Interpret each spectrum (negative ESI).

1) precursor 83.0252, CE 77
40.007   4; 40.019   6 [C2H2N-]; 41.015   38; 41.999   10 [CNO-]; 68.002   5 [C2N2O-•]; 83.025   100 [precursor]
Result: Ion C3H3N2O-, likely [M-H]- of C3H4N2O; structure open. Observed at 3.5 min.
Structure candidates for C3H4N2O [M-H]-, most likely first: N-cyanoacetamide, CC(=O)NC#N (0.25); something else (0.75)

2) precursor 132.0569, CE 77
65.015   42 [C3HN2-]; 67.030   100 [C3H3N2-]; 81.046   39; 91.031   85 [C5H3N2-]; 132.057   84 [precursor]
Result: Ion C7H6N3-, likely [M-H]- of C7H7N3; structure open. Observed at 3.5 min.

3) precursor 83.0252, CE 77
40.007   10; 41.015   32; 41.999   9 [CNO-]; 67.095   5; 72.050   5; 83.025   100 [precursor]
Result: Ion C3H3N2O-, likely [M-H]- of C3H4N2O; structure open. Observed at 3.6 min.
Structure candidates for C3H4N2O [M-H]-, most likely first: N-cyanoacetamide, CC(=O)NC#N (0.20); something else (0.80)

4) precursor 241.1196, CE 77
141.104   35 [C7H13N2O-]; 197.130   100 [C10H17N2O2-]; 241.119   46 [precursor]
Result: Ion C11H17N2O4-, likely [M-H]- of C11H18N2O4; structure open. Observed at 3.6 min.
Structure candidates for C11H18N2O4 [M-H]-, most likely first: Pyroglutamylleucine, CC(C)CC(NC(=O)C1CCC(=O)N1)C(=O)O (0.07); CC(C)CC1NC(=O)C(CCC(=O)O)NC1=O (0.04); something else (0.89)

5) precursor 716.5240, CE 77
78.959   18 [O3P-]; 140.012   5 [C2H7NO4P-]; 183.870   3; 253.216   3; 255.233   33 [C16H31O2-]; 267.233   6 [C17H31O2-]; 269.249   4; 281.249   100 [C18H33O2-]
Result: Lipid: PE 16:0_18:1 (C39H76NO8P, [M-H]-). Observed at 3.6 min.

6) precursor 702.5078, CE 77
78.959   14 [O3P-]; 140.012   6 [C2H7NO4P-]; 196.038   4; 255.233   36 [C16H31O2-]; 267.233   100 [C17H31O2-]
Result: phosphatidylethanolamine; PE 16:0_17:1; C38H74NO8P; [M-H]-. Chain lengths come from the fragments; sn-positions and double-bond positions are open. Observed at 3.5 min.

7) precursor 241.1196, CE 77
59.014   22 [C2H3O2-]; 115.094   23; 141.104   28 [C7H13N2O-]; 182.183   19; 197.130   100 [C10H17N2O2-]; 232.956   20; 241.120   30 [precursor]
Result: Ion C11H17N2O4-, likely [M-H]- of C11H18N2O4; structure open. Observed at 3.5 min.
Structure candidates for C11H18N2O4 [M-H]-, most likely first: Pyroglutamylleucine, CC(C)CC(NC(=O)C1CCC(=O)N1)C(=O)O (0.18); PyroglutamylIsoleucine, CCC(C)C(NC(=O)C1CCC(=O)N1)C(=O)O (0.10); something else (0.72)

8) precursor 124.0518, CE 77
41.015   100; 66.010   14; 82.031   29 [C4H4NO-]; 82.041   84 [C3H4N3-]; 124.052   30 [precursor]
Result: Composition C5H6N3O-; not identified further. Observed at 3.6 min.

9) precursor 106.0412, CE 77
41.015   26; 64.019   4 [C4H2N-]; 65.015   6 [C3HN2-]; 106.041   100 [precursor]
Result: Ion C5H4N3-, likely [M-H]- of C5H5N3; structure open. Observed at 3.6 min.
Structure candidates for C5H5N3 [M-H]-, most likely first: 5-ethynyl-1H-imidazol-2-amine, C#Cc1cnc(N)[nH]1 (0.11); CC(CC#N)=NC#N (in silico) (0.04); something else (0.85)

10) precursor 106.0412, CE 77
41.015   74; 64.019   9 [C4H2N-]; 65.015   13 [C3HN2-]; 106.041   100 [precursor]
Result: Composition C5H4N3-; not identified further. Observed at 3.6 min.

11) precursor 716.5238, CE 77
78.959   18 [O3P-]; 140.012   5 [C2H7NO4P-]; 253.220   3; 255.234   37 [C16H31O2-]; 267.233   8 [C17H31O2-]; 281.249   100 [C18H33O2-]; 281.289   3
Result: phosphatidylethanolamine; PE 16:0_18:1; C39H76NO8P; [M-H]-. Observed at 3.5 min.

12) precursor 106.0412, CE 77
41.015   59; 64.019   10 [C4H2N-]; 65.015   11 [C3HN2-]; 106.041   100 [precursor]
Result: Ion C5H4N3-, likely [M-H]- of C5H5N3; structure open. Observed at 3.7 min.
Structure candidates for C5H5N3 [M-H]-, most likely first: 5-ethynyl-1H-imidazol-2-amine, C#Cc1cnc(N)[nH]1 (0.11); CC(CC#N)=NC#N (in silico) (0.04); something else (0.85)

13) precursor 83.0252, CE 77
41.015   47; 41.017   6; 41.910   4; 41.999   9 [CNO-]; 58.976   5; 68.002   7 [C2N2O-•]; 83.025   100 [precursor]
Result: Ion C3H3N2O-, likely [M-H]- of C3H4N2O; structure open. Observed at 3.5 min.
Structure candidates for C3H4N2O [M-H]-, most likely first: N-cyanoacetamide, CC(=O)NC#N (0.29); something else (0.71)

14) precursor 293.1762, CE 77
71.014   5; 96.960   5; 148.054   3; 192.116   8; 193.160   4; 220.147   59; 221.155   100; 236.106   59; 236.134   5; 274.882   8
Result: Unassigned. Observed at 3.5 min.

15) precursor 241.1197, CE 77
70.030   7 [C3H4NO-]; 82.030   24 [C4H4NO-]; 112.041   10 [C5H6NO2-]; 123.131   5; 130.088   8 [C6H12NO2-]; 141.104   19 [C7H13N2O-]; 197.130   100 [C10H17N2O2-]; 241.120   38 [precursor]
Result: Ion C11H17N2O4-, likely [M-H]- of C11H18N2O4; structure open. Likely class: Carboxylic acids and derivatives. Observed at 3.7 min.
Structure candidates for C11H18N2O4 [M-H]-, most likely first: Pyroglutamylleucine, CC(C)CC(NC(=O)C1CCC(=O)N1)C(=O)O (0.41); PyroglutamylIsoleucine, CCC(C)C(NC(=O)C1CCC(=O)N1)C(=O)O (0.28); 2-[(5-oxopyrrolidine-2-carbonyl)amino]hexanoic acid, CCCCC(NC(=O)C1CCC(=O)N1)C(=O)O (0.05); something else (0.26)

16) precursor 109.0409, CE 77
40.020   17 [C2H2N-]; 44.909   15; 50.004   16 [C3N-]; 65.015   16 [C3HN2-]; 67.030   100 [C3H3N2-]; 94.051   14; 109.041   74 [precursor]
Result: Composition C5H5N2O-; not identified further. Observed at 3.7 min.

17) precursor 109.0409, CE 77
52.979   8; 67.030   100 [C3H3N2-]; 82.030   18 [C4H4NO-]; 109.041   47 [precursor]
Result: Composition C5H5N2O-; not identified further. Observed at 3.5 min.

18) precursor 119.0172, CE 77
59.967   9; 60.975   14 [CHOS-]; 76.970   51 [CHO2S-]; 79.070   5; 101.007   9 [C4H5OS-]; 114.130   5; 119.017   100 [precursor]
Result: Tentative composition C4H7O2S-. Likely class: Sulfonyls. Observed at 3.6 min.

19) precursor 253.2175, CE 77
149.833   6; 198.931   5; 209.156   15 [C13H21O2-]; 253.217   100 [precursor]
Result: Composition C16H29O2-; not identified further. May be an in-source fragment. Observed at 3.7 min.

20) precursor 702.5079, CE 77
78.959   16 [O3P-]; 140.012   4 [C2H7NO4P-]; 255.233   41 [C16H31O2-]; 267.233   100 [C17H31O2-]
Result: Level 3: PE 16:0_17:1 | C38H74NO8P | [M-H]-. Observed at 3.7 min.

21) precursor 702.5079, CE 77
78.959   18 [O3P-]; 140.013   6 [C2H7NO4P-]; 196.039   3; 255.233   39 [C16H31O2-]; 267.196   3; 267.233   100 [C17H31O2-]
Result: PE 16:0_17:1, C38H74NO8P, [M-H]-; phosphatidylethanolamine by its class-specific fragments. Observed at 3.5 min.

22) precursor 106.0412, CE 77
41.015   69; 64.019   6 [C4H2N-]; 65.015   9 [C3HN2-]; 106.041   100 [precursor]
Result: Ion C5H4N3-, likely [M-H]- of C5H5N3; structure open. Observed at 3.5 min.
Structure candidates for C5H5N3 [M-H]-, most likely first: 5-ethynyl-1H-imidazol-2-amine, C#Cc1cnc(N)[nH]1 (0.11); CC(CC#N)=NC#N (in silico) (0.04); something else (0.85)

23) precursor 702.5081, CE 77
78.959   16 [O3P-]; 140.012   5 [C2H7NO4P-]; 196.039   3; 255.233   37 [C16H31O2-]; 267.233   100 [C17H31O2-]
Result: Head-group and chain ions give phosphatidylethanolamine: PE 16:0_17:1, C38H74NO8P, [M-H]-. Observed at 3.6 min.

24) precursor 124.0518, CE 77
41.015   92; 50.919   33; 76.003   37; 82.030   39 [C4H4NO-]; 82.041   100 [C3H4N3-]; 124.052   75 [precursor]
Result: Ion C5H6N3O-, likely [M-H]- of C5H7N3O; structure open. Observed at 3.5 min.
Structure candidates for C5H7N3O [M-H]-, most likely first: 2-amino-4-hydroxy-6-methylpyrimidine, Cc1cc(O)nc(N)n1 (0.26); 1-(5-amino-4H-pyrazol-3-yl)ethanone, CC(=O)C1=NN=C(N)C1 (0.07); something else (0.67)

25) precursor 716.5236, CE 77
78.959   18 [O3P-]; 140.012   7 [C2H7NO4P-]; 196.039   4; 253.218   5 [C16H29O2-]; 255.233   35 [C16H31O2-]; 267.233   6 [C17H31O2-]; 281.249   100 [C18H33O2-]
Result: phosphatidylethanolamine; PE 16:0_18:1; C39H76NO8P; [M-H]-. Observed at 3.6 min.

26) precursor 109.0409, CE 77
67.031   92 [C3H3N2-]; 82.030   30 [C4H4NO-]; 85.875   16; 90.057   16; 109.041   100 [precursor]
Result: Composition C5H5N2O-; not identified further. Observed at 3.6 min.

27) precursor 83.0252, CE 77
40.019   6 [C2H2N-]; 41.015   30; 41.999   6 [CNO-]; 68.002   3 [C2N2O-•]; 83.025   100 [precursor]
Result: Ion C3H3N2O-, likely [M-H]- of C3H4N2O; structure open. Observed at 3.7 min.
Structure candidates for C3H4N2O [M-H]-, most likely first: N-cyanoacetamide, CC(=O)NC#N (0.25); something else (0.75)

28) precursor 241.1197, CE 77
82.030   29 [C4H4NO-]; 141.104   24 [C7H13N2O-]; 197.130   100 [C10H17N2O2-]; 241.119   61 [precursor]
Result: Ion C11H17N2O4-, likely [M-H]- of C11H18N2O4; structure open. Likely class: Carboxylic acids and derivatives. Observed at 3.6 min.
Structure candidates for C11H18N2O4 [M-H]-, most likely first: Pyroglutamylleucine, CC(C)CC(NC(=O)C1CCC(=O)N1)C(=O)O (0.41); PyroglutamylIsoleucine, CCC(C)C(NC(=O)C1CCC(=O)N1)C(=O)O (0.28); 2-[(5-oxopyrrolidine-2-carbonyl)amino]hexanoic acid, CCCCC(NC(=O)C1CCC(=O)N1)C(=O)O (0.05); something else (0.26)

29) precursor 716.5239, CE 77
78.959   18 [O3P-]; 196.038   4 [C5H11NO5P-]; 255.233   42 [C16H31O2-]; 267.233   8 [C17H31O2-]; 281.249   100 [C18H33O2-]
Result: Fragments are those of a phosphatidylethanolamine. Mass fits PE 16:0_18:1, C39H76NO8P, as [M-H]-. Observed at 3.7 min.

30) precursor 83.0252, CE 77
40.019   5 [C2H2N-]; 41.015   35; 41.999   7 [CNO-]; 68.002   7 [C2N2O-•]; 83.025   100 [precursor]
Result: Ion C3H3N2O-, likely [M-H]- of C3H4N2O; structure open. Observed at 3.6 min.
Structure candidates for C3H4N2O [M-H]-, most likely first: N-cyanoacetamide, CC(=O)NC#N (0.25); something else (0.75)

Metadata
Organism or sample type: Escherichia coli
Mass spectrometer: Thermo Orbitrap Exploris 240
Preparation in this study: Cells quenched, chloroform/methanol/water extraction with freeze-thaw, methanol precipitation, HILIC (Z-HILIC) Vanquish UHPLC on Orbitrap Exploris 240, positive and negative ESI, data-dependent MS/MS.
Sample: strain: clinical isolate; time: 4 h; treatment: untreated growth control; material: bacterial cell pellet
Study: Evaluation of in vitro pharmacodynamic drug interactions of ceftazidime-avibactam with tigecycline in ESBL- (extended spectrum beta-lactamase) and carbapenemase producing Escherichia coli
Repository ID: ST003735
